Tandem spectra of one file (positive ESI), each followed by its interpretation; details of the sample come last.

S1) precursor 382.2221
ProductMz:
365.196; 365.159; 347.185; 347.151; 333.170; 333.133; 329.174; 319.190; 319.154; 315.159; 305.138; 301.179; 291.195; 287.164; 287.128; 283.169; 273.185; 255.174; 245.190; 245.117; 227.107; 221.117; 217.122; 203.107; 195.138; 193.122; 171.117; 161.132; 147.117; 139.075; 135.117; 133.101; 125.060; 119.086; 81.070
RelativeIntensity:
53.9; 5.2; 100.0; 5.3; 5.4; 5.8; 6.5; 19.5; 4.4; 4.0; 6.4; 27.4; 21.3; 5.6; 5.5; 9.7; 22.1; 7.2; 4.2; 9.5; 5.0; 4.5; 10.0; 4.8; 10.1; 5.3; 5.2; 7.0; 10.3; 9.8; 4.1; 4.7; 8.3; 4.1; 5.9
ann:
C20H29O6+ (NH3 lost); -; C20H27O5+ (H2O + NH3 lost); -; C19H25O5+ (CH7NO lost); -; -; C19H27O4+ (CH5NO2 lost); C18H23O5+ (C2H9NO lost); C19H23O4+ (CH9NO2 lost); -; -; -; C18H23O3+ (C2H9NO3 lost); C17H19O4+ (C3H13NO2 lost); -; -; C18H23O+; -; -; -; -; C14H17O2+; C13H15O2+; C12H19O2+; C12H17O2+; C13H15+; C12H17+; C11H15+; C8H11O2+; C10H15+; C10H13+; C7H9O2+; C9H11+; C6H9+
What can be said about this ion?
Ion C20H32NO6+, likely [M+NH4]+ of C20H28O6; structure open. Observed at 8.0 min.

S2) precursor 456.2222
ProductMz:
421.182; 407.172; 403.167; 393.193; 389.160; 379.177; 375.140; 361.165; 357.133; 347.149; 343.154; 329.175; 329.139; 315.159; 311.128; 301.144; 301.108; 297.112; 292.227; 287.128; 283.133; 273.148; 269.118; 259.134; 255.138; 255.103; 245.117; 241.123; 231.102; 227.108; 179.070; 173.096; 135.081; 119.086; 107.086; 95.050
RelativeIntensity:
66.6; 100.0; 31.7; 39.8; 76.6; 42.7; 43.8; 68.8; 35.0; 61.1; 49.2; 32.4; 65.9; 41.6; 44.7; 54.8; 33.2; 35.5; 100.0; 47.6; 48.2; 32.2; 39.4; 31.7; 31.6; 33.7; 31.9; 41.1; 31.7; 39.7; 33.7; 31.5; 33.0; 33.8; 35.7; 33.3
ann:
-; C21H27O8+ (CH7NO lost); -; C21H29O7+ (CH5NO2 lost); C21H25O7+ (CH9NO2 lost); C20H27O7+ (C2H7NO2 lost); -; C20H25O6+ (C2H9NO3 lost); -; C19H23O6+; C20H23O5+; C20H25O4+; C19H21O5+; C19H23O4+; C19H19O4+; -; -; -; -; -; -; C17H21O3+; -; C16H19O3+; -; -; -; C16H17O2+; C14H15O3+; C15H15O2+; C10H11O3+; C12H13O+; C9H11O+; C9H11+; C8H11+; C6H7O+
Best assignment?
Ion formula C22H34NO9+; adduct and structure open. Observed at 7.9 min.

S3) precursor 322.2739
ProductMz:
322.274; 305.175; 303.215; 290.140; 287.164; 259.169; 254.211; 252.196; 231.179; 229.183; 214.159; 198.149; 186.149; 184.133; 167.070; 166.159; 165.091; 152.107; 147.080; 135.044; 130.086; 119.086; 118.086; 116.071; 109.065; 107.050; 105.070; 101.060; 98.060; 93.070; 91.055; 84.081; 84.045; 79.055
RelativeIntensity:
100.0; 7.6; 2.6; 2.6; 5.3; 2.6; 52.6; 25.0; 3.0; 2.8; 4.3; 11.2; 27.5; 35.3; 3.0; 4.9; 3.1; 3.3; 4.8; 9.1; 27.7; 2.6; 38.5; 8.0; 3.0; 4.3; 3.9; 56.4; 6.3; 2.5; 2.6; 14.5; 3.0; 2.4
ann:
C20H36NO2+ (precursor); -; -; -; -; -; C15H28NO2+ (C5H8 lost); C15H26NO2+ (C5H10 lost); -; -; -; C11H20NO2+; C10H20NO2+; C10H18NO2+; -; C11H20N+; C10H13O2+; C9H14NO+; C10H11O+; C8H7O2+; C6H12NO2+; C9H11+; C5H12NO2+; C5H10NO2+; C7H9O+; C7H7O+; C8H9+; C5H9O2+; C5H8NO+; C7H9+; C7H7+; C5H10N+; C4H6NO+; C6H7+
Annotation?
Ion C20H36NO2+, likely [M+H]+ of C20H35NO2; structure open. Observed at 8.0 min.

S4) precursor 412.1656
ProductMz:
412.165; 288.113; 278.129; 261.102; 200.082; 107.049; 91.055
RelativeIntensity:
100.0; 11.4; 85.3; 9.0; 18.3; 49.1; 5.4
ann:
C25H22N3O3+ (precursor); -; -; -; C11H10N3O+; C7H7O+ hydroxybenzyl; C7H7+ benzyl/tropylium
Best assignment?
Level 2: Coelenteramide | C25H21N3O3 | [M+H]+ | OC(Cc1ccc(O)cc1)=Nc1ncc(-c2ccc(O)cc2)nc1Cc1ccccc1 Stereochemistry is not determined. Belongs to Benzenoids / Benzene and substituted derivatives. Observed at 7.9 min.

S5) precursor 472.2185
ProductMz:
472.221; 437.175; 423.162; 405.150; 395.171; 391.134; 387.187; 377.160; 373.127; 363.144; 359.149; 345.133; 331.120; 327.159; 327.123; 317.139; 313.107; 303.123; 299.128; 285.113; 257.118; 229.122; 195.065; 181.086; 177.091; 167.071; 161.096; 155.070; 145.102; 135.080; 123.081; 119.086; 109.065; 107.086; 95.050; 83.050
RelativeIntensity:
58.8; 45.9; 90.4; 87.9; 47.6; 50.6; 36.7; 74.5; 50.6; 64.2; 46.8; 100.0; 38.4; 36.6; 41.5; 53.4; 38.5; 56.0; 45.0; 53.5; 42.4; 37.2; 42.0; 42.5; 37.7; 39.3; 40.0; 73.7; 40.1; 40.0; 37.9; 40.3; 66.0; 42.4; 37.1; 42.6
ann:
C22H34NO10+ (precursor); -; -; -; C20H27O8+ (C2H7NO2 lost); -; -; C20H25O7+ (C2H9NO3 lost); -; C19H23O7+; C20H23O6+; C19H21O6+; -; C20H23O4+; C19H19O5+; -; -; -; -; -; C16H17O3+; -; C10H11O4+; C10H13O3+; C11H13O2+; C9H11O3+; C11H13O+; C8H11O3+; C11H13+; C9H11O+; C8H11O+; C9H11+; C7H9O+; C8H11+; C6H7O+; C5H7O+
Annotation?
Ion C22H34NO10+, likely [M+NH4]+ of C22H30O10; structure open. Observed at 7.9 min.

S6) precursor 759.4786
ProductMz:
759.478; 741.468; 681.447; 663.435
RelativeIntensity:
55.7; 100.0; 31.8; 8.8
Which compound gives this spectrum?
No confident match or formula. Observed at 8.0 min.

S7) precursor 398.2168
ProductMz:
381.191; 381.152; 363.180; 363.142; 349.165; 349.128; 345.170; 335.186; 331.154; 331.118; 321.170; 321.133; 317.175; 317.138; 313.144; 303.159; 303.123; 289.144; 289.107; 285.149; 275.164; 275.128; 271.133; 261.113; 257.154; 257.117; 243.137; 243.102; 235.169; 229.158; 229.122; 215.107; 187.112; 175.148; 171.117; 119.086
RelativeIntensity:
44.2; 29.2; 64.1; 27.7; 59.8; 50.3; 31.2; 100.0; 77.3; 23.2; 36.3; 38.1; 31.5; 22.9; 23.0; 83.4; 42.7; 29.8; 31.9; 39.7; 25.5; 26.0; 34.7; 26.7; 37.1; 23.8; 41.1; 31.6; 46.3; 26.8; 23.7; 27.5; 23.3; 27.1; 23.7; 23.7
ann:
C20H29O7+ (NH3 lost); -; C20H27O6+ (H2O + NH3 lost); -; C19H25O6+ (CH7NO lost); -; C20H25O5+ (2 H2O + NH3 lost); C19H27O5+ (CH5NO2 lost); C19H23O5+ (CH9NO2 lost); -; C18H25O5+ (C2H7NO2 lost); C17H21O6+ (C3H11NO lost); C19H25O4+ (CH7NO3 lost); C18H21O5+ (C2H11NO2 lost); C19H21O4+ (CH11NO3 lost); C18H23O4+ (C2H9NO3 lost); C17H19O5+ (C3H13NO2 lost); C17H21O4+; -; C18H21O3+; C17H23O3+; -; C17H19O3+; -; C17H21O2+; -; -; -; C15H23O2+; -; -; C14H15O2+; C13H15O+; C13H19+; C13H15+; C9H11+
What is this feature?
Ion C20H32NO7+, likely [M+NH4]+ of C20H28O7; structure open. Observed at 8.0 min.

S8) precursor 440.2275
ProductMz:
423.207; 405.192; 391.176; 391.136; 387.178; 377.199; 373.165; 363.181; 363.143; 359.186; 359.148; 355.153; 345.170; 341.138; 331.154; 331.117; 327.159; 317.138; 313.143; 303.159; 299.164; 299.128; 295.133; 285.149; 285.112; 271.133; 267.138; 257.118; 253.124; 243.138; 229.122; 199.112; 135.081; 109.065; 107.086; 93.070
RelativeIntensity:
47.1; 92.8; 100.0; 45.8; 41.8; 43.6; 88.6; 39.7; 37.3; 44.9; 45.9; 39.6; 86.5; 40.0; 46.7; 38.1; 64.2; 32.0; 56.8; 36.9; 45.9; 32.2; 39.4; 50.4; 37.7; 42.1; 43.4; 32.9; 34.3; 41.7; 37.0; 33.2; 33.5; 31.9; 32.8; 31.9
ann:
-; C22H29O7+ (H2O + NH3 lost); C21H27O7+ (CH7NO lost); -; -; -; C21H25O6+ (CH9NO2 lost); C20H27O6+ (C2H7NO2 lost); -; C21H27O5+ (CH7NO3 lost); -; -; C20H25O5+ (C2H9NO3 lost); C20H21O5+ (C2H13NO3 lost); C19H23O5+; -; C20H23O4+; -; C19H21O4+; C18H23O4+; C19H23O3+; -; C19H19O3+; -; -; -; -; -; -; C16H19O2+; C15H17O2+; C14H15O+; C9H11O+; C7H9O+; C8H11+; C7H9+
Identity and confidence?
Ion C22H34NO8+, likely [M+NH4]+ of C22H30O8; structure open. Observed at 8.0 min.

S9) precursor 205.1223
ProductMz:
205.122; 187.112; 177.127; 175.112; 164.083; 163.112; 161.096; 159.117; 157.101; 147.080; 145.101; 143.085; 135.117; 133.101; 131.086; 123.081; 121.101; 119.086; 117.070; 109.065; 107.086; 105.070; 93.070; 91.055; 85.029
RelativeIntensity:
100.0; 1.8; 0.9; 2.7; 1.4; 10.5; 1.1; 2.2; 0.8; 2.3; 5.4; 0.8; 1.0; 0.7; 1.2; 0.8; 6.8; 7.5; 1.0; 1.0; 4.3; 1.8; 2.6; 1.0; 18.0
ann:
C13H17O2+ (precursor); C13H15O+ (H2O lost); C12H17O+ (CO lost); C12H15O+ (CH2O lost); -; C11H15O+ (C2H2O lost); C11H13O+ (C2H4O lost); C12H15+ (CH2O2 lost); C12H13+ (CH4O2 lost); C10H11O+ (C3H6O lost); C11H13+ (C2H4O2 lost); C11H11+ (C2H6O2 lost); C10H15+ (C3H2O2 lost); C10H13+ (C3H4O2 lost); C10H11+ (C3H6O2 lost); C8H11O+ (C5H6O lost); C9H13+ (C4H4O2 lost); C9H11+ (C4H6O2 lost); C9H9+ (C4H8O2 lost); C7H9O+ (C6H8O lost); C8H11+ (C5H6O2 lost); C8H9+; C7H9+; C7H7+; C4H5O2+
Identity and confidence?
Ion formula C13H17O2+; adduct and structure open. Observed at 7.9 min.

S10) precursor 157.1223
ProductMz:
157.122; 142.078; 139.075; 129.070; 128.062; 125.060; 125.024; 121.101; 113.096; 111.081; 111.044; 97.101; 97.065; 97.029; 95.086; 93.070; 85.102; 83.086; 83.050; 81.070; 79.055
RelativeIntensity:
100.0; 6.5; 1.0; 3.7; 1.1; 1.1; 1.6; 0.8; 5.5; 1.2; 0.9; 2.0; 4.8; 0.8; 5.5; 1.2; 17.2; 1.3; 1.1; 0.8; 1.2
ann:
C9H17O2+ (precursor); -; -; -; -; -; -; C9H13+ (2 H2O lost); C7H13O+ (C2H4O lost); C7H11O+ (C2H6O lost); -; C7H13+ (C2H4O2 lost); C6H9O+ (C3H8O lost); -; C7H11+ (C2H6O2 lost); C7H9+ (C2H8O2 lost); C6H13+ (C3H4O2 lost); C6H11+ (C3H6O2 lost); C5H7O+ (C4H10O lost); C6H9+ (C3H8O2 lost); C6H7+ (C3H10O2 lost)
Identity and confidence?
Ion formula C9H17O2+; adduct and structure open. Observed at 8.0 min.

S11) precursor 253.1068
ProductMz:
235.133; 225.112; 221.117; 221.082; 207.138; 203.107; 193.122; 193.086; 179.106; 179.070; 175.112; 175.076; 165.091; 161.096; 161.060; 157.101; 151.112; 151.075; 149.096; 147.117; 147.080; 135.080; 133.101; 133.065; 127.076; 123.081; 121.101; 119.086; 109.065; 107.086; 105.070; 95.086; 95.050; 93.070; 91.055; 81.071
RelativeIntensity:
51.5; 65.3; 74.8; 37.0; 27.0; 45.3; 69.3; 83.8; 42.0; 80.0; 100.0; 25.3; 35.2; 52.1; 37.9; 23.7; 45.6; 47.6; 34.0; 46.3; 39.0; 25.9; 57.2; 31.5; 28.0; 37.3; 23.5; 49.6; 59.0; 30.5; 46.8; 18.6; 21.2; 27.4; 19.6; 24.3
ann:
-; -; -; C12H13O4+ (CH4O lost); -; -; -; C11H13O3+ (C2H4O2 lost); C11H15O2+ (C2H2O3 lost); C10H11O3+ (C3H6O2 lost); C12H15O+ (CH2O4 lost); C11H11O2+ (C2H6O3 lost); C10H13O2+ (C3H4O3 lost); C11H13O+ (C2H4O4 lost); C10H9O2+ (C3H8O3 lost); C12H13+ (CH4O5 lost); C10H15O+; C9H11O2+; C10H13O+; C11H15+; C10H11O+; C9H11O+; C10H13+; C9H9O+; C7H11O2+; C8H11O+; C9H13+; C9H11+; C7H9O+; C8H11+; C8H9+; C7H11+; C6H7O+; C7H9+; C7H7+; C6H9+
What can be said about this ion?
Ion formula C13H17O5+; adduct and structure open. Observed at 8.1 min.

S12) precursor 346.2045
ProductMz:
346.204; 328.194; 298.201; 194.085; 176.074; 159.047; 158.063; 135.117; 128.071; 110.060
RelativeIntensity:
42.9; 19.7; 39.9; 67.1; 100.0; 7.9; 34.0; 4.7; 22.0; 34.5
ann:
C17H32NO4S+ (precursor); C17H30NO3S+ (H2O lost); C16H28NO4+ (CH4S lost); C7H16NO3S+; C7H14NO2S+; C7H11O2S+; C7H12NOS+; C10H15+; C6H10NO2+; C6H8NO+
Annotation?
Ion formula probably C17H32NO4S+. Observed at 8.1 min.

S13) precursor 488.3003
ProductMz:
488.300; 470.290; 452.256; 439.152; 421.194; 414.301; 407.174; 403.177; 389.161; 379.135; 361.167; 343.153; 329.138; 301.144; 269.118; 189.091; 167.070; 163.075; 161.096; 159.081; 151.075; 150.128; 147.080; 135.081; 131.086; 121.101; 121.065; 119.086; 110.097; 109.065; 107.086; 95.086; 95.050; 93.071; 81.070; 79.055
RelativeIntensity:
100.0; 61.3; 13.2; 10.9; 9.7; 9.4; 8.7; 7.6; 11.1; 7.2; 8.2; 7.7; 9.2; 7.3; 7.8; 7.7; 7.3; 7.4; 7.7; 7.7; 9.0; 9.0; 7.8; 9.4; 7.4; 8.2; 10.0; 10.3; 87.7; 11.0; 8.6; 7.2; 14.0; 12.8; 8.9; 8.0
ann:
C28H42NO6+ (precursor); C28H40NO5+ (H2O lost); C28H36O5+•; -; -; C26H40NO3+ (C2H2O3 lost); -; -; -; -; C20H25O6+; -; -; C18H21O4+; C17H17O3+; C12H13O2+; C9H11O3+; C10H11O2+; C11H13O+; C11H11O+; C9H11O2+; C10H16N+; C10H11O+; C9H11O+; C10H11+; C9H13+; C8H9O+; C9H11+; C7H12N+; C7H9O+; C8H11+; C7H11+; C6H7O+; C7H9+; C6H9+; C6H7+
Annotation?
Ion formula C28H42NO6+; adduct and structure open. Observed at 8.0 min.

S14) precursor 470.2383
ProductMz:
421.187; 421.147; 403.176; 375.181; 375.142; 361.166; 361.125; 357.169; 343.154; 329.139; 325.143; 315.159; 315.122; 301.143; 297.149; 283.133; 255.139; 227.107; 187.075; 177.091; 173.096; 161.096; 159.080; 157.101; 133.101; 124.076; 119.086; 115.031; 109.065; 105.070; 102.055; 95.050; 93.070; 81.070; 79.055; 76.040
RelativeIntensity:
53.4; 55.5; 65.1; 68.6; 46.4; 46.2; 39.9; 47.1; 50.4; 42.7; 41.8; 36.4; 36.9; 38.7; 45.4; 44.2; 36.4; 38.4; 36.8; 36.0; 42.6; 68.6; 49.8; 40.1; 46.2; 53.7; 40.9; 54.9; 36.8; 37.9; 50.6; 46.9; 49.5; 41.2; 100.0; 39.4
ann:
C22H29O8+ (CH7NO lost); -; C22H27O7+ (CH9NO2 lost); C21H27O6+ (C2H9NO3 lost); -; C20H25O6+; -; C21H25O5+; C20H23O5+; -; C20H21O4+; -; -; -; -; -; C17H19O2+; C15H15O2+; C12H11O2+; C11H13O2+; C12H13O+; C11H13O+; C11H11O+; C12H13+; C10H13+; -; C9H11+; -; C7H9O+; C8H9+; -; C6H7O+; C7H9+; C6H9+; C6H7+; -
Which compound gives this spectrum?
Ion formula C23H36NO9+; adduct and structure open. Observed at 8.0 min.

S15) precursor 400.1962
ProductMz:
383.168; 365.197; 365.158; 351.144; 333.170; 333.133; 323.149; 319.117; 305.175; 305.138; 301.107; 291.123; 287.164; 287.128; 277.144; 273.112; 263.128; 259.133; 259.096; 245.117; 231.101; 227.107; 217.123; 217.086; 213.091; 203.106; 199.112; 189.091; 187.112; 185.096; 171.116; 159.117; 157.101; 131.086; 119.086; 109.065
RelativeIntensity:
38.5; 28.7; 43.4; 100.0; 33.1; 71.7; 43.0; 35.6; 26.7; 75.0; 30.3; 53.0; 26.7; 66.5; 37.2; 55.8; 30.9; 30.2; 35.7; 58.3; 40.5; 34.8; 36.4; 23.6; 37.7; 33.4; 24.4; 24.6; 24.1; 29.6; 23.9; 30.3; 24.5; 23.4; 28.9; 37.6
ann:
-; -; -; C18H23O7+ (CH7NO lost); -; C18H21O6+ (CH9NO2 lost); C17H23O6+ (C2H7NO2 lost); -; C18H25O4+ (CH5NO4 lost); C17H21O5+ (C2H9NO3 lost); C17H17O5+ (C2H13NO3 lost); C16H19O5+; -; C17H19O4+; C16H21O4+; C16H17O4+; C15H19O4+; C16H19O3+; -; -; -; -; C14H17O2+; C13H13O3+; C14H13O2+; C13H15O2+; C14H15O+; C12H13O2+; C13H15O+; C13H13O+; -; C12H15+; C12H13+; C10H11+; C9H11+; C7H9O+
What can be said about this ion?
Ion C19H30NO8+, likely [M+NH4]+ of C19H26O8; structure open. Observed at 8.0 min.

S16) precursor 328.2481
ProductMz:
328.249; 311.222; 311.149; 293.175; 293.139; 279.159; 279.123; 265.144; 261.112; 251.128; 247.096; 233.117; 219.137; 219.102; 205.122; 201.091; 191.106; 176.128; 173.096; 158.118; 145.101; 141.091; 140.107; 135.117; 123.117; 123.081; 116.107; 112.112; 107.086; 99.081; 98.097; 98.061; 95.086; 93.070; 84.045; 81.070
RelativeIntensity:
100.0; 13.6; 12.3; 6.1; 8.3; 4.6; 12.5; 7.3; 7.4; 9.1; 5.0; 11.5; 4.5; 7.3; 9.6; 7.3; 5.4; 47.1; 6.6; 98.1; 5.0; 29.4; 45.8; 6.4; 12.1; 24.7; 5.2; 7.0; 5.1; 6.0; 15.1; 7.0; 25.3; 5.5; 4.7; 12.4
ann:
C18H34NO4+ (precursor); C18H31O4+ (NH3 lost); -; -; -; -; -; -; -; -; -; -; -; -; -; -; -; C8H18NO3+; C12H13O+; C8H16NO2+; C11H13+; C8H13O2+; C8H14NO+; C10H15+; C9H15+; C8H11O+; C6H14NO+; C7H14N+; C8H11+; C6H11O+; C6H12N+; C5H8NO+; C7H11+; C7H9+; C4H6NO+; C6H9+
Which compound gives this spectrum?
Ion formula C18H34NO4+; adduct and structure open. Observed at 7.9 min.

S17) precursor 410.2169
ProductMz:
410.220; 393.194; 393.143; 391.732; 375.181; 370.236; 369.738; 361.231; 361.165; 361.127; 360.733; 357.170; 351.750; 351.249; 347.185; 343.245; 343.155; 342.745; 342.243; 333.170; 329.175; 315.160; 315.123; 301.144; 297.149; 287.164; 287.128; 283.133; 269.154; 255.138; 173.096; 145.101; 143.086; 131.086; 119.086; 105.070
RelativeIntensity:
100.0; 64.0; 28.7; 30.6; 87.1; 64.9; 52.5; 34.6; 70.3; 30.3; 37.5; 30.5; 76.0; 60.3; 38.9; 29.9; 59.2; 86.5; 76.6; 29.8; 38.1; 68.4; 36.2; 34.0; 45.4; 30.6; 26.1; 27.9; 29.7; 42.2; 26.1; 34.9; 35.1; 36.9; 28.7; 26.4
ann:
C21H32NO7+ (precursor); -; -; -; C21H27O6+ (H2O + NH3 lost); -; -; -; C20H25O6+ (CH7NO lost); -; -; C21H25O5+ (2 H2O + NH3 lost); -; -; C20H27O5+ (CH5NO2 lost); -; C20H23O5+ (CH9NO2 lost); -; -; C19H25O5+ (C2H7NO2 lost); C20H25O4+ (CH7NO3 lost); C19H23O4+ (C2H9NO3 lost); C18H19O5+ (C3H13NO2 lost); C18H21O4+; C19H21O3+; C18H23O3+; -; C18H19O3+; C18H21O2+; -; C12H13O+; C11H13+; C11H11+; C10H11+; C9H11+; C8H9+
What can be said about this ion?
Ion C21H32NO7+, likely [M+NH4]+ of C21H28O7; structure open. Observed at 7.9 min.

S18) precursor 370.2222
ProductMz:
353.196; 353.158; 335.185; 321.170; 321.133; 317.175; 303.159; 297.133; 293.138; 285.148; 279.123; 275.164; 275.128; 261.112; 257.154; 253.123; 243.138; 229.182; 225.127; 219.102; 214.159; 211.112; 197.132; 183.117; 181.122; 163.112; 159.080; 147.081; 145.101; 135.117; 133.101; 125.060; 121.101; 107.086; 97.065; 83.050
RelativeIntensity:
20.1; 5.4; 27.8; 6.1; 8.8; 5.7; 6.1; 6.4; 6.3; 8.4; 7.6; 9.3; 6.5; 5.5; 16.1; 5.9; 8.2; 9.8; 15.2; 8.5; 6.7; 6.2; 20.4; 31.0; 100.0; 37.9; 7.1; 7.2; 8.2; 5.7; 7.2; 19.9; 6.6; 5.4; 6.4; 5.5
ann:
C19H29O6+ (NH3 lost); -; -; C18H25O5+ (CH7NO lost); -; C19H25O4+ (2 H2O + NH3 lost); C18H23O4+ (CH9NO2 lost); C15H21O6+ (C4H11N lost); -; -; -; C17H23O3+ (C2H9NO3 lost); C16H19O4+ (C3H13NO2 lost); -; C17H21O2+; C17H17O2+; C16H19O2+; -; C16H17O+; -; -; -; C15H17+; C14H15+; C11H17O2+; C11H15O+; C11H11O+; C10H11O+; C11H13+; C10H15+; C10H13+; C7H9O2+; C9H13+; C8H11+; C6H9O+; C5H7O+
What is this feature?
Ion C19H32NO6+, likely [M+NH4]+ of C19H28O6; structure open. Observed at 8.1 min.

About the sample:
Source given for the study: environmental samples
Acquired on: Q Exactive
Sample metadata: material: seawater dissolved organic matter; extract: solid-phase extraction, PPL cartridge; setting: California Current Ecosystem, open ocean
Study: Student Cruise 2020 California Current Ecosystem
